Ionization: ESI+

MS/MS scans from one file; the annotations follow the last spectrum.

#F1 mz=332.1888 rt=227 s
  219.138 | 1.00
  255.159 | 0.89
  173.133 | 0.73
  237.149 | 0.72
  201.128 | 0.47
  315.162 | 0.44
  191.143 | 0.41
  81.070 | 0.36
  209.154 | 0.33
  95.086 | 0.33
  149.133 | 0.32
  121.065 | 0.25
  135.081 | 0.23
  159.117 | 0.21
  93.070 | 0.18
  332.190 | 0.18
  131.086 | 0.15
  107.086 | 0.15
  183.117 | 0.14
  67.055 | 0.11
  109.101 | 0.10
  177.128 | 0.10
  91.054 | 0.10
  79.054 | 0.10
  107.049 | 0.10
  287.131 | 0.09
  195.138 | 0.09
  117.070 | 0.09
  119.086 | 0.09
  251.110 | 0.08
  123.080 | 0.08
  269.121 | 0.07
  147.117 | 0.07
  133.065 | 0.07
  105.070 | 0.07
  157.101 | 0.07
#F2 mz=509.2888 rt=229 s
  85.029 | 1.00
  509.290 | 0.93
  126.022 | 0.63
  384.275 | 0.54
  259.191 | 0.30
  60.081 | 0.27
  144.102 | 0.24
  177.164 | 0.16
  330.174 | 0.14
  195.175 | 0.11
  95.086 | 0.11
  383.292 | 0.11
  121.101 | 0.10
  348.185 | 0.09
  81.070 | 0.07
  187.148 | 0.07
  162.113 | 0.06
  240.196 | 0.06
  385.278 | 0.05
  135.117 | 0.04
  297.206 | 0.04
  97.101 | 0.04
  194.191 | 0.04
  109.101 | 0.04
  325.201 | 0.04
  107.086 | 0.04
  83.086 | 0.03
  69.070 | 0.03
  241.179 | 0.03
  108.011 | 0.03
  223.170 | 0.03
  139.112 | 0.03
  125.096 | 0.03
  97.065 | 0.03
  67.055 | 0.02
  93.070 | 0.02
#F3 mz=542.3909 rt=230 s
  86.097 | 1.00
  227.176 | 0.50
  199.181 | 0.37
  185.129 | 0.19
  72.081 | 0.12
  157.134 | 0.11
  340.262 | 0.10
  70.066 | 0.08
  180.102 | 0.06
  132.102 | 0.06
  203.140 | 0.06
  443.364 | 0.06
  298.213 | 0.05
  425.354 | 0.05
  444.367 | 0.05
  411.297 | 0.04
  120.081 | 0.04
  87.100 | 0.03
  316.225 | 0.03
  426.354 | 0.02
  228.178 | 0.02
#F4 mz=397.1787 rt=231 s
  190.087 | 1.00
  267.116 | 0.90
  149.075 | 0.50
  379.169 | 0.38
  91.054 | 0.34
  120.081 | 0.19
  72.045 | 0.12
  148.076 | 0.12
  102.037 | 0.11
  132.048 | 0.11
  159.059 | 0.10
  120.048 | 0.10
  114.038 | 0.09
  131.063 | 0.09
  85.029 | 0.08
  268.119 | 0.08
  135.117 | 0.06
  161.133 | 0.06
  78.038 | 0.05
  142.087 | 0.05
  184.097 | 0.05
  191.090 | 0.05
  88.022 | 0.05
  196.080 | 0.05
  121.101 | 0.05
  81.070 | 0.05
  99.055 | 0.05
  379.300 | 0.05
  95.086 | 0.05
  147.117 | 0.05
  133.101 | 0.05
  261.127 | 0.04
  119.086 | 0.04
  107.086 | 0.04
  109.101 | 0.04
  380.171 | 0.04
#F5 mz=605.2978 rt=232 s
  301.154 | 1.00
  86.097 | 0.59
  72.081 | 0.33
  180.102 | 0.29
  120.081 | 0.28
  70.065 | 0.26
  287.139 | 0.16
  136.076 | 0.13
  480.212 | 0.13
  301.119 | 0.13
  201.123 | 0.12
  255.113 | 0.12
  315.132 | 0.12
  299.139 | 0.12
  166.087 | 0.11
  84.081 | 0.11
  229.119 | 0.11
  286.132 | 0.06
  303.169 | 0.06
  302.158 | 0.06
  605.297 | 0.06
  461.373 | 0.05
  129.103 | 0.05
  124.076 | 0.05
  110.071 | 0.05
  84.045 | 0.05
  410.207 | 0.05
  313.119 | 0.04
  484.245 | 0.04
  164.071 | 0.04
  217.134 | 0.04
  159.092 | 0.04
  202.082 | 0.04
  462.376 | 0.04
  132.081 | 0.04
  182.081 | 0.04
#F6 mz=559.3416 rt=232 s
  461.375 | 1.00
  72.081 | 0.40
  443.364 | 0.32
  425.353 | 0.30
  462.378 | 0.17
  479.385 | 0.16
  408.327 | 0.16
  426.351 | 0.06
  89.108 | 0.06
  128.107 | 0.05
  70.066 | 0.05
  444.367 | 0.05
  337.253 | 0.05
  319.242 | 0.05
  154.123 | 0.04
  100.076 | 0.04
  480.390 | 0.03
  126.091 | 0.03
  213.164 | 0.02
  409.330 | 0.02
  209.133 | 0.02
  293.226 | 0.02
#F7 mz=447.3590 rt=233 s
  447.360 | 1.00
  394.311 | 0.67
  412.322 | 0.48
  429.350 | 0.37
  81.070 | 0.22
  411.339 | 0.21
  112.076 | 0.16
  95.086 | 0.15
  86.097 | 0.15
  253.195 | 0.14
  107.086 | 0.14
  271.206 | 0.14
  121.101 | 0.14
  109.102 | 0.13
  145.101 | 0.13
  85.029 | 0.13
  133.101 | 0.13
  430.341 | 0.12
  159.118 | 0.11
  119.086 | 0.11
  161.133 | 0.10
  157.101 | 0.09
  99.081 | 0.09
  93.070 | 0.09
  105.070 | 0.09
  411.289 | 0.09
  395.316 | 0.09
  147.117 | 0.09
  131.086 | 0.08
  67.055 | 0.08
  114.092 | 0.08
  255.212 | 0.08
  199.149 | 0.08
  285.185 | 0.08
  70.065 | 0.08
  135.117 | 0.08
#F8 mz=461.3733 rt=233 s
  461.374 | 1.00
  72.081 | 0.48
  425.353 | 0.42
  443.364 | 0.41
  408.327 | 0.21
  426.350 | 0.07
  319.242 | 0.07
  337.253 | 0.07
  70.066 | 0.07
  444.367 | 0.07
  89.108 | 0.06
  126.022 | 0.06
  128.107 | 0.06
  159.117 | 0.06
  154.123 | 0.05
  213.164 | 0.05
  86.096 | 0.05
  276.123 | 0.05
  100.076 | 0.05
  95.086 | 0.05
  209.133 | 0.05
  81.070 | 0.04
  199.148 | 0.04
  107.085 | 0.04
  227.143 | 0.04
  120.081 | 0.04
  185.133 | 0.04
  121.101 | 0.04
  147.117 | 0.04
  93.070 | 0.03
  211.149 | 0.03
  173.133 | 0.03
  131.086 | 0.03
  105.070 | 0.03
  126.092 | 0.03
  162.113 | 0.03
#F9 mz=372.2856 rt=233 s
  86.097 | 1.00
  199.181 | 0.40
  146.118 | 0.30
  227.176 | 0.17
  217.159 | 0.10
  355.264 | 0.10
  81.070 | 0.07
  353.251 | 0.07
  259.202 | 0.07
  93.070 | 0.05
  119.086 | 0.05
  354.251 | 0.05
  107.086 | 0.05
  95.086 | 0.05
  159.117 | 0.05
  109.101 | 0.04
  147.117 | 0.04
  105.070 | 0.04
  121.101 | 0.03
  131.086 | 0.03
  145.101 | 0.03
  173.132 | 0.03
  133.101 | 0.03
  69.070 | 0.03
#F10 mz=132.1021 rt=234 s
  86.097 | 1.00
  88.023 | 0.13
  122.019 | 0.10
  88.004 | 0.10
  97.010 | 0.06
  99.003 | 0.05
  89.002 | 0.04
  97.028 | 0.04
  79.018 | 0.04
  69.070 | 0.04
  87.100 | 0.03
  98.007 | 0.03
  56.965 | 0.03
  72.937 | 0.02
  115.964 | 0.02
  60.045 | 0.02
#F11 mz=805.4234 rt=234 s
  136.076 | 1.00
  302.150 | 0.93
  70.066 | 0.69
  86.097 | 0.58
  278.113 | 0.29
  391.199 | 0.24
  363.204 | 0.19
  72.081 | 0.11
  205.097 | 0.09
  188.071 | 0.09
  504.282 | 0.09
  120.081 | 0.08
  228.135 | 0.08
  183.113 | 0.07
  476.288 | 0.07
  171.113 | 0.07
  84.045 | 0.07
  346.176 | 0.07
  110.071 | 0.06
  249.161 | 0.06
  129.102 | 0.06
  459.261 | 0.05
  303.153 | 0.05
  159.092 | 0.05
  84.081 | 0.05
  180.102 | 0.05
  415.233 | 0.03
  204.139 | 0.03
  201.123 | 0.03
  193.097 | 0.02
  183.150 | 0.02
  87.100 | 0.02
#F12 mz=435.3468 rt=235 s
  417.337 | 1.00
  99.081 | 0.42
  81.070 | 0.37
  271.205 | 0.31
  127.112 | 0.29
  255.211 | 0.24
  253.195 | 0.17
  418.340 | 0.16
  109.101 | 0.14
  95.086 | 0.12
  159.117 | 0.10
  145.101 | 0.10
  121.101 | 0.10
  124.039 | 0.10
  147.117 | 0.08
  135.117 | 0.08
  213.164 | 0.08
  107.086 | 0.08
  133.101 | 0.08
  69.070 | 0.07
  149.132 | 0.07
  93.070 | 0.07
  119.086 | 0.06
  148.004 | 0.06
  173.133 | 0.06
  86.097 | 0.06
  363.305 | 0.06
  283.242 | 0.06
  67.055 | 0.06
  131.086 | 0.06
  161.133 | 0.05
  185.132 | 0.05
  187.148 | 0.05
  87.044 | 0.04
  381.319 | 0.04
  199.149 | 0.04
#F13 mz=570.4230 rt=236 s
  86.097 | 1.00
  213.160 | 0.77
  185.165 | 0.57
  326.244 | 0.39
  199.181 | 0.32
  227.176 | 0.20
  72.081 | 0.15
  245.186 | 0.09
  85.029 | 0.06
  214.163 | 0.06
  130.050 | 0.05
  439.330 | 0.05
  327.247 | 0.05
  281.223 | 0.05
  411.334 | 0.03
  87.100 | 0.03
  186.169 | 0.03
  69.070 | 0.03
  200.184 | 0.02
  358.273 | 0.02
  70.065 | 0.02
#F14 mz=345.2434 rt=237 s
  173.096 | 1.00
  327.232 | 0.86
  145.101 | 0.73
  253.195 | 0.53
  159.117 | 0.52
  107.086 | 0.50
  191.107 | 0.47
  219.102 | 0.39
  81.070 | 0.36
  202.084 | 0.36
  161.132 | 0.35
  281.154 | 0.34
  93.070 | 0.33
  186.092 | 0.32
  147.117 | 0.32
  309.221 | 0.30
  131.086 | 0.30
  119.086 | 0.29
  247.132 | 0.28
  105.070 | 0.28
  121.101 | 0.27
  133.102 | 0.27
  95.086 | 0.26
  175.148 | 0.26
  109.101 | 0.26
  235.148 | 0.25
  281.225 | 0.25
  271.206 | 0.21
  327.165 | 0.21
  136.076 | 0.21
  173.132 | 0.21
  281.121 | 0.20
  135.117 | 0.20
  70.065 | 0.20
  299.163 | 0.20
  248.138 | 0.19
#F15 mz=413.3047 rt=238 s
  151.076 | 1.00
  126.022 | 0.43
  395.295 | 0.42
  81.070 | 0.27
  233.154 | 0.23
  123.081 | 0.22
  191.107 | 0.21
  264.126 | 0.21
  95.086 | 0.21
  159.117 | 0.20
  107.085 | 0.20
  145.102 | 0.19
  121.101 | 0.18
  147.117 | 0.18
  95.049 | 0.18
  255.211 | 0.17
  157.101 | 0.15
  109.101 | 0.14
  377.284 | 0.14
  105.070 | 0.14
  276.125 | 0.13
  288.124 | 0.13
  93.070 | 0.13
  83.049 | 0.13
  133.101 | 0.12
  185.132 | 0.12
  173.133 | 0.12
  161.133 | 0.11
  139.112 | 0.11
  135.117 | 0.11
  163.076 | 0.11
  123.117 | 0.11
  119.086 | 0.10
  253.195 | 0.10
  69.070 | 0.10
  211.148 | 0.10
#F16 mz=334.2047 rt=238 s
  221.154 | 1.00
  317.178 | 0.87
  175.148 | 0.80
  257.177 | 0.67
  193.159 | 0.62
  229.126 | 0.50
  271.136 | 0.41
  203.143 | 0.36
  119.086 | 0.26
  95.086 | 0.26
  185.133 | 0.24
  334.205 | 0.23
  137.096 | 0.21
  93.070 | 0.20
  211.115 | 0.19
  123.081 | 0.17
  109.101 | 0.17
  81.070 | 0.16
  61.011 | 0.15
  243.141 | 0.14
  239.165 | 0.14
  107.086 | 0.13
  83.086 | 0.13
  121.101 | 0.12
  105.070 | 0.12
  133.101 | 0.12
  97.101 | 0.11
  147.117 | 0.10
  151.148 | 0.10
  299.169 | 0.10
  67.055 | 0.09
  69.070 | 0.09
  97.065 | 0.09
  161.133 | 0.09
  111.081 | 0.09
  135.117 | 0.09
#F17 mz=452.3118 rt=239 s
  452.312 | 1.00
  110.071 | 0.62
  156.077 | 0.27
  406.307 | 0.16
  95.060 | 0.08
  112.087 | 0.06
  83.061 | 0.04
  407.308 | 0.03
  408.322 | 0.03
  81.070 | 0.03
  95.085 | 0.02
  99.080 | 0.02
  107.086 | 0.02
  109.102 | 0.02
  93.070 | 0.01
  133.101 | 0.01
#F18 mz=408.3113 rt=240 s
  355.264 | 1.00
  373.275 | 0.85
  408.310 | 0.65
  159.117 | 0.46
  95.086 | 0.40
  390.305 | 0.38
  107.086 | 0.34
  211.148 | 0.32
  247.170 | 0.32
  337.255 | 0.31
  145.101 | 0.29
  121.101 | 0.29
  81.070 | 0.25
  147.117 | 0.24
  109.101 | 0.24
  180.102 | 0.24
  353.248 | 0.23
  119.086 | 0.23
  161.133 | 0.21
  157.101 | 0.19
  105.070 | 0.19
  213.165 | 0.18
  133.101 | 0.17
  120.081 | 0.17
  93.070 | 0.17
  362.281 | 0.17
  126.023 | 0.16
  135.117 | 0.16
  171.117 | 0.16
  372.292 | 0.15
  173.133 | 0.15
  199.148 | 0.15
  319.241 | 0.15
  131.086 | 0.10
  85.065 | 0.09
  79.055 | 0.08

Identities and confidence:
F1 (332.1888): The ion is C16H30NO4S+.
Peak formulas, by exact mass: m/z 67.055 C5H7+; m/z 79.054 C6H7+; m/z 81.070 C6H9+; m/z 91.054 C7H7+; m/z 93.070 C7H9+; m/z 95.086 C7H11+; m/z 105.070 C8H9+; m/z 107.049 C7H7O+; m/z 107.086 C8H11+; m/z 109.101 C8H13+; m/z 117.070 C9H9+; m/z 119.086 C9H11+; m/z 121.065 C8H9O+; m/z 123.080 C8H11O+; m/z 131.086 C10H11+; m/z 133.065 C9H9O+; m/z 135.081 C9H11O+; m/z 147.117 C11H15+; m/z 149.133 C11H17+; m/z 157.101 C12H13+; m/z 159.117 C12H15+; m/z 173.133 C13H17+; m/z 177.128 C12H17O+; m/z 183.117 C14H15+; m/z 191.143 C13H19O+; m/z 195.138 C12H19O2+; m/z 201.128 C14H17O+; m/z 209.154 C13H21O2+; m/z 219.138 C14H19O2+; m/z 237.149 C14H21O3+; m/z 251.110 C14H19O2S+; m/z 255.159 C14H23O4+; m/z 269.121 C14H21O3S+; m/z 287.131 C14H23O4S+; m/z 315.162 C16H27O4S+; m/z 332.190 precursor
F2 (509.2888): C23H45N2O8S+; most likely C23H44N2O8S as [M+H]+. No structure assigned. Class: Fatty Acyls. Confidence 0.97.
Possible structures for C23H44N2O8S [M+H]+ (probability): 0.22 C[N+](C)(C)CC(CC(=O)[O-])OC(=O)CCCCCCCCCCCCC(=O)NCCS(=O)(=O)O (in silico); 0.78 other
Peak formulas, by exact mass: m/z 60.081 C3H10N+; m/z 81.070 C6H9+; m/z 85.029 C4H5O2+; m/z 95.086 C7H11+; m/z 97.101 C7H13+; m/z 121.101 C9H13+; m/z 126.022 C2H8NO3S+; m/z 135.117 C10H15+; m/z 144.102 C7H14NO2+; m/z 162.113 C7H16NO3+; m/z 177.164 C13H21+; m/z 187.148 C14H19+; m/z 195.175 C13H23O+; m/z 240.196 C14H26NO2+; m/z 259.191 C14H27O4+; m/z 297.206 C17H29O4+; m/z 330.174 C16H28NO4S+; m/z 348.185 C16H30NO5S+; m/z 383.292 C21H39N2O4+; m/z 384.275 C21H38NO5+; m/z 509.290 precursor
F3 (542.3909): C27H52N5O6+; most likely C27H51N5O6 as [M+H]+. No structure assigned.
Peak formulas, by exact mass: m/z 70.066 C4H8N+; m/z 72.081 C4H10N+; m/z 86.097 C5H12N+; m/z 120.081 C8H10N+; m/z 132.102 C6H14NO2+; m/z 157.134 C8H17N2O+; m/z 180.102 C10H14NO2+; m/z 185.129 C9H17N2O2+; m/z 199.181 C11H23N2O+; m/z 203.140 C9H19N2O3+; m/z 227.176 C12H23N2O2+; m/z 298.213 C15H28N3O3+; m/z 411.297 C21H39N4O4+; m/z 444.367 C25H50NO5+
F4 (397.1787): C19H29N2O5S+; most likely C19H28N2O5S as [M+H]+. No structure assigned.
Possible structures for C19H28N2O5S [M+H]+ (probability): 0.24 CC(C)(CO)C(O)C(=O)NCCC(=O)NCCSC(=O)Cc1ccccc1 (in silico); 0.76 other
Peak formulas, by exact mass: m/z 72.045 C3H6NO+; m/z 78.038 C2H8NS+; m/z 81.070 C6H9+; m/z 85.029 C4H5O2+; m/z 88.022 C3H6NS+; m/z 91.054 C7H7+; m/z 95.086 C7H11+; m/z 99.055 C4H7N2O+; m/z 102.037 C4H8NS+; m/z 107.086 C8H11+; m/z 114.038 C5H8NS+; m/z 119.086 C9H11+; m/z 120.048 C4H10NOS+; m/z 120.081 C8H10N+; m/z 121.101 C9H13+; m/z 131.063 C5H11N2S+; m/z 132.048 C5H10NOS+; m/z 133.101 C10H13+; m/z 135.117 C10H15+; m/z 142.087 C7H12NO2+; m/z 147.117 C11H15+; m/z 148.076 C9H10NO+; m/z 149.075 C5H13N2OS+; m/z 159.059 C6H11N2OS+; m/z 161.133 C12H17+; m/z 184.097 C9H14NO3+; m/z 190.087 C11H12NO2+; m/z 196.080 C10H14NOS+; m/z 261.127 C11H21N2O3S+; m/z 267.116 C13H19N2O2S+; m/z 379.169 C19H27N2O4S+
F5 (605.2978): C33H41N4O7+; most likely C33H40N4O7 as [M+H]+. No structure assigned. Confidence 0.93.
Peak formulas, by exact mass: m/z 70.065 C4H8N+; m/z 72.081 C4H10N+; m/z 84.045 C4H6NO+; m/z 84.081 C5H10N+; m/z 86.097 C5H12N+; m/z 110.071 C5H8N3+; m/z 120.081 C8H10N+; m/z 124.076 C7H10NO+; m/z 129.103 C6H13N2O+; m/z 136.076 C8H10NO+; m/z 159.092 C10H11N2+; m/z 164.071 C9H10NO2+; m/z 166.087 C9H12NO2+; m/z 180.102 C10H14NO2+; m/z 201.123 C9H17N2O3+; m/z 217.134 C13H17N2O+; m/z 229.119 C10H17N2O4+; m/z 255.113 C15H15N2O2+; m/z 287.139 C16H19N2O3+; m/z 299.139 C17H19N2O3+; m/z 301.119 C16H17N2O4+; m/z 301.154 C17H21N2O3+; m/z 303.169 C17H23N2O3+; m/z 313.119 C17H17N2O4+; m/z 410.207 C23H28N3O4+; m/z 480.212 C26H30N3O6+; m/z 484.245 C26H34N3O6+; m/z 605.297 precursor
F6 (559.3416): C28H51N2O7S+; most likely C28H50N2O7S as [M+H]+. No structure assigned.
Possible structures for C28H50N2O7S [M+H]+ (probability): 0.17 CC(CCC(=O)NCCCCN)C1CCC2C3C(O)CC4CC(OS(=O)(=O)O)CCC4(C)C3CC(O)C12C (in silico); 0.04 CC(CCC(=O)NCCCCN)C1CCC2C3C(O)CC4CC(O)CCC4(C)C3CC(OS(=O)(=O)O)C12C (in silico); 0.03 CC(CCC(=O)NCCCCN)C1CCC2C3C(OS(=O)(=O)O)CC4CC(O)CCC4(C)C3CC(O)C12C (in silico); 0.76 other
Peak formulas, by exact mass: m/z 70.066 C4H8N+; m/z 72.081 C4H10N+; m/z 89.108 C4H13N2+; m/z 128.107 C7H14NO+; m/z 154.123 C9H16NO+; m/z 319.242 C16H35N2O2S+; m/z 337.253 C16H37N2O3S+; m/z 461.375 C28H49N2O3+; m/z 479.385 C28H51N2O4+
F7 (447.3590): Ion formula probably C27H47N2O3+. Confidence 0.78.
Peak formulas, by exact mass: m/z 67.055 C5H7+; m/z 70.065 C4H8N+; m/z 81.070 C6H9+; m/z 85.029 C4H5O2+; m/z 86.097 C5H12N+; m/z 93.070 C7H9+; m/z 95.086 C7H11+; m/z 99.081 C6H11O+; m/z 105.070 C8H9+; m/z 107.086 C8H11+; m/z 109.102 C8H13+; m/z 112.076 C6H10NO+; m/z 114.092 C6H12NO+; m/z 119.086 C9H11+; m/z 121.101 C9H13+; m/z 131.086 C10H11+; m/z 133.101 C10H13+; m/z 135.117 C10H15+; m/z 145.101 C11H13+; m/z 147.117 C11H15+; m/z 157.101 C12H13+; m/z 159.118 C12H15+; m/z 161.133 C12H17+; m/z 199.149 C15H19+; m/z 255.212 C19H27+; m/z 271.206 C19H27O+; m/z 394.311 C27H40NO+; m/z 411.339 C27H43N2O+; m/z 412.322 C27H42NO2+; m/z 429.350 C27H45N2O2+; m/z 447.360 precursor
F8 (461.3733): The ion is C28H49N2O3+. Co-elutes with F6, which gives this ion as a fragment: possibly formed in the source.
Peak formulas, by exact mass: m/z 70.066 C4H8N+; m/z 72.081 C4H10N+; m/z 81.070 C6H9+; m/z 86.096 C5H12N+; m/z 89.108 C4H13N2+; m/z 93.070 C7H9+; m/z 95.086 C7H11+; m/z 100.076 C5H10NO+; m/z 105.070 C8H9+; m/z 107.085 C8H11+; m/z 120.081 C8H10N+; m/z 121.101 C9H13+; m/z 126.092 C7H12NO+; m/z 128.107 C7H14NO+; m/z 131.086 C10H11+; m/z 147.117 C11H15+; m/z 154.123 C9H16NO+; m/z 159.117 C12H15+; m/z 162.113 C7H16NO3+; m/z 173.133 C13H17+; m/z 185.133 C14H17+; m/z 199.148 C15H19+; m/z 209.133 C16H17+; m/z 211.149 C16H19+; m/z 213.164 C16H21+; m/z 227.143 C16H19O+; m/z 408.327 C28H42NO+; m/z 425.353 C28H45N2O+; m/z 443.364 C28H47N2O2+; m/z 461.374 precursor
F9 (372.2856): C19H38N3O4+; most likely C19H37N3O4 as [M+H]+. No structure assigned.
Peak formulas, by exact mass: m/z 81.070 C6H9+; m/z 86.097 C5H12N+; m/z 93.070 C7H9+; m/z 95.086 C7H11+; m/z 107.086 C8H11+; m/z 109.101 C8H13+; m/z 119.086 C9H11+; m/z 146.118 C7H16NO2+; m/z 159.117 C12H15+; m/z 199.181 C11H23N2O+; m/z 227.176 C12H23N2O2+; m/z 259.202 C13H27N2O3+
F10 (132.1021): C6H14NO2+; most likely C6H13NO2 as [M+H]+. No structure assigned. Confidence 0.98.
Possible structures for C6H13NO2 [M+H]+ (probability): 0.50 Leucine, CC(C)CC(N)C(=O)O; 0.08 Isoleucine, CCC(C)C(N)C(=O)O; 0.03 Norleucine, CCCCC(N)C(=O)O; 0.39 other
Peak formulas, by exact mass: m/z 86.097 C5H12N+
F11 (805.4234): C41H57N8O9+; most likely C41H56N8O9 as [M+H]+. No structure assigned. Class: Polypeptides. Confidence 0.94.
Peak formulas, by exact mass: m/z 70.066 C4H8N+; m/z 72.081 C4H10N+; m/z 84.045 C4H6NO+; m/z 84.081 C5H10N+; m/z 86.097 C5H12N+; m/z 110.071 C5H8N3+; m/z 120.081 C8H10N+; m/z 129.102 C6H13N2O+; m/z 136.076 C8H10NO+; m/z 159.092 C10H11N2+; m/z 171.113 C8H15N2O2+; m/z 180.102 C10H14NO2+; m/z 183.113 C9H15N2O2+; m/z 188.071 C11H10NO2+; m/z 205.097 C11H13N2O2+; m/z 228.135 C10H18N3O3+; m/z 249.161 C14H21N2O2+; m/z 278.113 C13H16N3O4+; m/z 302.150 C16H20N3O3+; m/z 504.282 C25H38N5O6+
F12 (435.3468): The ion is C27H47O4+.
Peak formulas, by exact mass: m/z 67.055 C5H7+; m/z 69.070 C5H9+; m/z 81.070 C6H9+; m/z 87.044 C4H7O2+; m/z 93.070 C7H9+; m/z 95.086 C7H11+; m/z 99.081 C6H11O+; m/z 107.086 C8H11+; m/z 109.101 C8H13+; m/z 119.086 C9H11+; m/z 121.101 C9H13+; m/z 127.112 C8H15O+; m/z 131.086 C10H11+; m/z 133.101 C10H13+; m/z 135.117 C10H15+; m/z 145.101 C11H13+; m/z 147.117 C11H15+; m/z 149.132 C11H17+; m/z 159.117 C12H15+; m/z 161.133 C12H17+; m/z 173.133 C13H17+; m/z 185.132 C14H17+; m/z 187.148 C14H19+; m/z 199.149 C15H19+; m/z 213.164 C16H21+; m/z 363.305 C27H39+; m/z 417.337 C27H45O3+
F13 (570.4230): C29H56N5O6+; most likely C29H55N5O6 as [M+H]+. No structure assigned.
Peak formulas, by exact mass: m/z 72.081 C4H10N+; m/z 85.029 C4H5O2+; m/z 86.097 C5H12N+; m/z 130.050 C5H8NO3+; m/z 185.165 C10H21N2O+; m/z 199.181 C11H23N2O+; m/z 213.160 C11H21N2O2+; m/z 227.176 C12H23N2O2+; m/z 245.186 C12H25N2O3+; m/z 281.223 C16H29N2O2+; m/z 326.244 C17H32N3O3+
F14 (345.2434): The ion is best explained as C22H33O3+.
Peak formulas, by exact mass: m/z 81.070 C6H9+; m/z 93.070 C7H9+; m/z 95.086 C7H11+; m/z 105.070 C8H9+; m/z 107.086 C8H11+; m/z 109.101 C8H13+; m/z 119.086 C9H11+; m/z 121.101 C9H13+; m/z 131.086 C10H11+; m/z 133.102 C10H13+; m/z 135.117 C10H15+; m/z 145.101 C11H13+; m/z 147.117 C11H15+; m/z 159.117 C12H15+; m/z 161.132 C12H17+; m/z 173.096 C12H13O+; m/z 173.132 C13H17+; m/z 175.148 C13H19+; m/z 191.107 C12H15O2+; m/z 219.102 C13H15O3+; m/z 247.132 C15H19O3+; m/z 253.195 C19H25+; m/z 271.206 C19H27O+; m/z 281.225 C21H29+; m/z 309.221 C22H29O+; m/z 327.232 C22H31O2+
F15 (413.3047): The ion is C27H41O3+. Confidence 0.99.
Possible structures for C27H40O3 [M+H]+ (probability): 0.47 Calcipotriol, C=C1C(=CC=C2CCCC3(C)C2CCC3C(C)C=CC(O)C2CC2)CC(O)CC1O; 0.03 CC(O)(CCc1ccco1)C1CCC2C3CC=C4CC(O)CCC4(C)C3CCC21C; 0.50 other
Peak formulas, by exact mass: m/z 69.070 C5H9+; m/z 81.070 C6H9+; m/z 83.049 C5H7O+; m/z 93.070 C7H9+; m/z 95.049 C6H7O+; m/z 95.086 C7H11+; m/z 105.070 C8H9+; m/z 107.085 C8H11+; m/z 109.101 C8H13+; m/z 119.086 C9H11+; m/z 121.101 C9H13+; m/z 123.081 C8H11O+; m/z 123.117 C9H15+; m/z 133.101 C10H13+; m/z 135.117 C10H15+; m/z 139.112 C9H15O+; m/z 145.102 C11H13+; m/z 147.117 C11H15+; m/z 151.076 C9H11O2+; m/z 157.101 C12H13+; m/z 159.117 C12H15+; m/z 161.133 C12H17+; m/z 163.076 C10H11O2+; m/z 173.133 C13H17+; m/z 185.132 C14H17+; m/z 191.107 C12H15O2+; m/z 211.148 C16H19+; m/z 233.154 C15H21O2+; m/z 253.195 C19H25+; m/z 255.211 C19H27+; m/z 377.284 C27H37O+; m/z 395.295 C27H39O2+
F16 (334.2047): The ion is C16H32NO4S+.
Peak formulas, by exact mass: m/z 61.011 C2H5S+; m/z 67.055 C5H7+; m/z 69.070 C5H9+; m/z 81.070 C6H9+; m/z 83.086 C6H11+; m/z 93.070 C7H9+; m/z 95.086 C7H11+; m/z 97.065 C6H9O+; m/z 97.101 C7H13+; m/z 105.070 C8H9+; m/z 107.086 C8H11+; m/z 109.101 C8H13+; m/z 111.081 C7H11O+; m/z 119.086 C9H11+; m/z 121.101 C9H13+; m/z 123.081 C8H11O+; m/z 133.101 C10H13+; m/z 135.117 C10H15+; m/z 137.096 C9H13O+; m/z 147.117 C11H15+; m/z 151.148 C11H19+; m/z 161.133 C12H17+; m/z 175.148 C13H19+; m/z 185.133 C14H17+; m/z 193.159 C13H21O+; m/z 203.143 C14H19O+; m/z 221.154 C14H21O2+; m/z 229.126 C12H21O2S+; m/z 239.165 C14H23O3+; m/z 243.141 C13H23O2S+; m/z 257.177 C14H25O4+; m/z 271.136 C14H23O3S+; m/z 299.169 C16H27O3S+; m/z 317.178 C16H29O4S+; m/z 334.205 precursor
F17 (452.3118): C24H42N3O5+; most likely C24H41N3O5 as [M+H]+. No structure assigned. Confidence 0.91.
Possible structures for C24H41N3O5 [M+H]+ (probability): 0.09 O=C(O)CCCCCCCCCCCCCCCCC(=O)NC(Cc1cnc[nH]1)C(=O)O (in silico); 0.05 O=C(CCCCCCCC1OC1CCCCCCCCO)NC(Cc1cnc[nH]1)C(=O)O (in silico); 0.86 other
Peak formulas, by exact mass: m/z 81.070 C6H9+; m/z 83.061 C4H7N2+; m/z 95.060 C5H7N2+; m/z 110.071 C5H8N3+; m/z 112.087 C5H10N3+; m/z 156.077 C6H10N3O2+; m/z 406.307 C23H40N3O3+; m/z 408.322 C23H42N3O3+; m/z 452.312 precursor
F18 (408.3113): The ion is C24H42NO4+. Class: Steroids and steroid derivatives.
Peak formulas, by exact mass: m/z 79.055 C6H7+; m/z 81.070 C6H9+; m/z 85.065 C5H9O+; m/z 93.070 C7H9+; m/z 95.086 C7H11+; m/z 105.070 C8H9+; m/z 107.086 C8H11+; m/z 109.101 C8H13+; m/z 119.086 C9H11+; m/z 121.101 C9H13+; m/z 131.086 C10H11+; m/z 133.101 C10H13+; m/z 135.117 C10H15+; m/z 145.101 C11H13+; m/z 147.117 C11H15+; m/z 157.101 C12H13+; m/z 159.117 C12H15+; m/z 161.133 C12H17+; m/z 171.117 C13H15+; m/z 173.133 C13H17+; m/z 180.102 C10H14NO2+; m/z 199.148 C15H19+; m/z 211.148 C16H19+; m/z 213.165 C16H21+; m/z 247.170 C16H23O2+; m/z 319.241 C24H31+; m/z 337.255 C24H33O+; m/z 355.264 C24H35O2+; m/z 362.281 C23H38O3+•; m/z 372.292 C24H38NO2+; m/z 373.275 C24H37O3+; m/z 408.310 precursor
